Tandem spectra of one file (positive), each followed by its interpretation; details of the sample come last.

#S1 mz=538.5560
VERY STRONG: 239.2367 [C16H31O+]; 267.2679 [C18H35O+]
STRONG: 520.5403
MEDIUM: 95.0855 [C7H11+]; 97.1011 [C7H13+]; 109.1012 [C8H13+]; 123.1167 [C9H15+]; 252.2682 [C17H34N+]; 268.2997 [C18H38N+]; 282.2787 [C18H36NO+]; 284.2946 [C18H38NO+]; 312.3258 [C20H42NO+]
WEAK: 98.0964; 112.1120; 149.0446; 268.2635; 272.2948; 280.2997; 283.2828; 296.2943; 296.3309; 299.0620; 300.3261; 301.0587; 310.3102; 323.3309; 520.6086
-> Composition C35H72NO2+; not identified further. Confidence 0.93. RT = 3664 s

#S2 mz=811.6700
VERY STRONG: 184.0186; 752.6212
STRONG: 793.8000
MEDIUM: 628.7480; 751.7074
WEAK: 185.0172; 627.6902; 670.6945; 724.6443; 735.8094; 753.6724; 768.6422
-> Unassigned. RT = 3620 s

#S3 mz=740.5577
VERY STRONG: 377.3045 [C24H41O3+]
STRONG: 93.0698 [C7H9+]; 95.0854 [C7H11+]; 107.0855 [C8H11+]; 109.1010 [C8H13+]; 121.1010 [C9H13+]; 135.1165 [C10H15+]; 266.2842 [C18H36N+]; 364.2605 [C18H39NO4P+]
MEDIUM: 91.0542 [C7H7+]; 97.1011 [C7H13+]; 105.0698 [C8H9+]; 119.0854 [C9H11+]; 123.1167 [C9H15+]; 131.0853 [C10H11+]; 133.1010 [C10H13+]; 145.1013 [C11H13+]; 146.9816; 147.1168 [C11H15+]; 149.1323 [C11H17+]; 159.1167 [C12H15+]; 161.9623; 173.1324 [C13H17+]; 179.9725; 184.0736 [C5H15NO4P+]; 252.2676 [C17H34N+]; 264.2681 [C18H34N+]; 265.2714; 280.3001 [C19H38N+]; 292.2995 [C20H38N+]; 321.2099; 363.2886 [C23H39O3+]; 391.3207 [C25H43O3+]; 609.6743
WEAK: 284.2945; 351.2896
-> Composition C42H79NO7P+; not identified further. Likely class: Glycerophospholipids. Confidence 0.99. RT = 3580 s

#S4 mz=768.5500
VERY STRONG: 164.0080 [C2H8NNaO4P+]; 605.5497; 627.5320 [C39H72NaO4+]
STRONG: 120.9660; 184.0731; 709.5137; 725.5081 [C39H75NaO8P+ (C2H5N lost)]; 768.5488 [C41H80NNaO8P+ precursor]
MEDIUM: 146.9815 [C2H5NaO4P+]; 264.2682 [C18H34N+]; 441.2371 [C21H39NaO6P+]; 563.5402 [C37H71O3+]; 588.5693
WEAK: 145.9974; 252.2684; 443.2518; 585.5247; 590.5856; 645.5411
-> Composition C41H80NNaO8P+; not identified further. Confidence 0.97. RT = 3620 s

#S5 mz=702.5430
VERY STRONG: 339.2891 [C21H39O3+]
MEDIUM: 95.0855 [C7H11+]; 266.2842 [C18H36N+]; 311.2576 [C19H35O3+]; 313.2733 [C19H37O3+]; 364.2607 [C18H39NO4P+]
WEAK: 97.1012; 109.1012; 121.1011; 135.1168; 149.1324; 247.2417; 265.2523
-> Ion C39H77NO7P+, likely [M+H]+ of C39H76NO7P; structure open. Confidence 0.99. RT = 3589 s

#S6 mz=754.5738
VERY STRONG: 391.3202 [C25H43O3+]
STRONG: 364.2603 [C18H39NO4P+]
MEDIUM: 95.0855 [C7H11+]; 109.1010 [C8H13+]; 266.2839 [C18H36N+]; 363.2889 [C23H39O3+]; 365.3044 [C23H41O3+]
WEAK: 93.0698; 107.0856; 121.1010; 135.1166; 390.2766
-> Composition C43H81NO7P+; not identified further. Confidence 1.00. RT = 3657 s

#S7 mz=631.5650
VERY STRONG: 95.0855 [C7H11+]; 109.1011 [C8H13+]
STRONG: 93.0698 [C7H9+]; 97.1011 [C7H13+]; 107.0854 [C8H11+]; 111.1168 [C8H15+]; 121.1011 [C9H13+]; 123.1167 [C9H15+]; 135.1167 [C10H15+]; 149.1322 [C11H17+]; 631.5636 [C41H75O4+ precursor]
MEDIUM: 113.0960 [C7H13O+]; 137.1322 [C10H17+]; 151.1478 [C11H19+]; 163.1480 [C12H19+]; 165.1636 [C12H21+]; 247.2414 [C18H31+]; 264.2690; 265.2602; 293.2835 [C20H37O+]
WEAK: 91.0541; 97.0649; 99.0806; 111.0805; 119.0857; 125.1325; 133.1012; 147.1166; 175.1474; 177.1640; 179.1794; 191.1790; 205.1953; 275.2722; 519.3025
-> Tentative composition C41H75O4+. RT = 3641 s

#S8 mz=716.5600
VERY STRONG: 339.2888 [C21H39O3+]
STRONG: 353.3042 [C22H41O3+]; 378.2759 [C19H41NO4P+]
MEDIUM: 184.0729 [C5H15NO4P+]; 280.2992 [C19H38N+]; 313.2731 [C19H37O3+]; 325.2731 [C20H37O3+]; 364.2603 [C18H39NO4P+]
WEAK: 95.0854; 265.2522; 327.2889; 367.3204
-> Ion C40H79NO7P+, likely [M+H]+ of C40H78NO7P; structure open. Likely class: Glycerophospholipids. Confidence 1.00. RT = 3636 s

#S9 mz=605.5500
VERY STRONG: 605.5499 [C39H73O4+ precursor]
MEDIUM: 95.0855 [C7H11+]; 97.1012 [C7H13+]; 109.1012 [C8H13+]; 111.1168 [C8H15+]; 121.1012 [C9H13+]; 123.1167 [C9H15+]; 135.1167 [C10H15+]; 247.2419 [C18H31+]; 265.2523 [C18H33O+]; 267.2681 [C18H35O+]
WEAK: 93.0699 [C7H9+]; 107.0857 [C8H11+]; 113.0966 [C7H13O+]; 125.1324 [C9H17+]; 137.1324 [C10H17+]; 149.1323 [C11H17+]; 151.1481 [C11H19+]; 153.1273 [C10H17O+]; 163.1479 [C12H19+]; 165.1634 [C12H21+]; 179.1792; 191.1788 [C14H23+]; 249.2576 [C18H33+]; 264.2692; 327.0746; 328.0815; 552.3198
-> Composition C39H73O4+; not identified further. Likely class: Glycerolipids. Confidence 0.96. RT = 3606 s

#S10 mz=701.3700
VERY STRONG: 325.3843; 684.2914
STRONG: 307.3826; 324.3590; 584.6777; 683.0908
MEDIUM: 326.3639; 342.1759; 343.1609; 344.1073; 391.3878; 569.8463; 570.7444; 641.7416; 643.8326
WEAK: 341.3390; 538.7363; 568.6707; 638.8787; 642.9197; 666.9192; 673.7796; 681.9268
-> Not annotated. RT = 3636 s

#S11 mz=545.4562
VERY STRONG: 233.1534 [C15H21O2+]; 247.1690 [C16H23O2+]; 275.1639 [C17H23O3+]
STRONG: 191.1065 [C12H15O2+]; 219.1014 [C13H15O3+]; 229.1586 [C16H21O+]; 257.1533 [C17H21O2+]; 293.1747 [C17H25O4+]
MEDIUM: 101.0233 [C4H5O3+]; 177.0908 [C11H13O2+]; 187.1479 [C14H19+]; 215.1429 [C15H19O+]; 237.1118 [C13H17O4+]
WEAK: 137.0958; 163.1117; 173.0959; 201.0904; 207.1013; 233.1174; 489.3891
-> Tentative composition C35H61O4+. Confidence 0.86. RT = 3707 s

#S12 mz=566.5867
VERY STRONG: 566.5861 [C37H76NO2+ precursor]
MEDIUM: 296.3307 [C20H42N+]; 310.3101 [C20H40NO+]; 548.5768 [C37H74NO+ (H2O lost)]
WEAK: 296.2949 [C19H38NO+]; 300.3257 [C19H42NO+]; 314.3050 [C19H40NO2+]; 338.3408 [C22H44NO+]; 549.5781
-> Ion C37H76NO2+, likely [M+H]+ of C37H75NO2; structure open. Confidence 0.86. RT = 3584 s

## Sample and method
Source: Homo sapiens
Acquired on: LTQ Orbitrap Velos
Preparation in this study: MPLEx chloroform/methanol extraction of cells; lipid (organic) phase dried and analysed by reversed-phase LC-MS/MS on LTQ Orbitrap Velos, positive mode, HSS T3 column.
This injection: extract: MPLEx chloroform/methanol, lipid phase; method: lipidomics, positive mode, LC-MS/MS, LTQ Orbitrap Velos; treatment: mock infection; time: 48 h; material: primary human airway epithelial cells
Title: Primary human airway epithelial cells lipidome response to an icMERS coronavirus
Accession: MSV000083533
